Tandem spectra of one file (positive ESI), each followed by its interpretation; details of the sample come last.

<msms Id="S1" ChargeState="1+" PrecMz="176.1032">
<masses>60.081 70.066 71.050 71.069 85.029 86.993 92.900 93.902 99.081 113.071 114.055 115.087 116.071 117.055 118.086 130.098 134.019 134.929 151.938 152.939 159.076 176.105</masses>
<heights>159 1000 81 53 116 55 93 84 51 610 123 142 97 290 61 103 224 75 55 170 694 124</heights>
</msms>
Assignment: Level 3: C6H13N3O3 | [M+H]+ | Citrulline or isomer | NC(CCCNC(N)=O)C(=O)O. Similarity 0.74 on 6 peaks. RT 0.4 min.
Assigned peaks: 70.066 C4H8N+; 113.071 C5H9N2O+ (CH5NO2 lost); 114.055 C5H8NO2+ (CH6N2O lost); 115.087 C5H11N2O+ (CH3NO2 lost); 116.071 C5H10NO2+ (CH4N2O lost); 159.076 C6H11N2O3+ (NH3 lost); 176.105 precursor

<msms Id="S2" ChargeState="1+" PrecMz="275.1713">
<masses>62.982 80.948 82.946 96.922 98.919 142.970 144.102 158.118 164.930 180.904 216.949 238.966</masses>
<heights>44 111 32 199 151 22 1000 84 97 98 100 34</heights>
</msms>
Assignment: Unassigned. RT 0.4 min.

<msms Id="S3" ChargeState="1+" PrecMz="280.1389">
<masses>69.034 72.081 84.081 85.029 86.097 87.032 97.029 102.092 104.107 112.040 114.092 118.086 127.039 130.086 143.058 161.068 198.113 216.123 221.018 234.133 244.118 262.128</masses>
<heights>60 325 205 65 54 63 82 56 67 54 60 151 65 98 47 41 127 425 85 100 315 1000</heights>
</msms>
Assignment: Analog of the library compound (CC(C)(C)C(N)C(=O)OCC(=O)C(O)C(O)C(O)CO); mass difference -14.0157, -CH2. 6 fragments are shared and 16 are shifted. Likely C11H21NO7, observed as [M+H]+. Most simply one CH2 fewer (demethylated form or lower homolog), position undetermined. Treat the relationship as a lead only. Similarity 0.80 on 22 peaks. RT 0.4 min.
Assigned peaks: 72.081 C4H10N+; 84.081 C5H10N+; 85.029 C4H5O2+; 86.097 C5H12N+; 97.029 C5H5O2+; 102.092 C5H12NO+; 114.092 C6H12NO+; 118.086 C5H12NO2+; 130.086 C6H12NO2+; 198.113 C10H16NO3+ (CH6O4 lost); 216.123 C10H18NO4+ (CH2O2 + H2O lost); 234.133 C10H20NO5+ (CH2O2 lost); 244.118 C11H18NO5+ (2 H2O lost); 262.128 C11H20NO6+ (H2O lost)

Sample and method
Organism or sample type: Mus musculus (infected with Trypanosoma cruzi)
MS platform: Q Exactive
Treatment: vehicle
Material: blood plasma
Health: acute Chagas disease
Latitude and longitude as deposited: 35.19 N, 97.44 W
Extract: methanol (100%)
Method: polar C18, positive mode, Q Exactive
Dataset: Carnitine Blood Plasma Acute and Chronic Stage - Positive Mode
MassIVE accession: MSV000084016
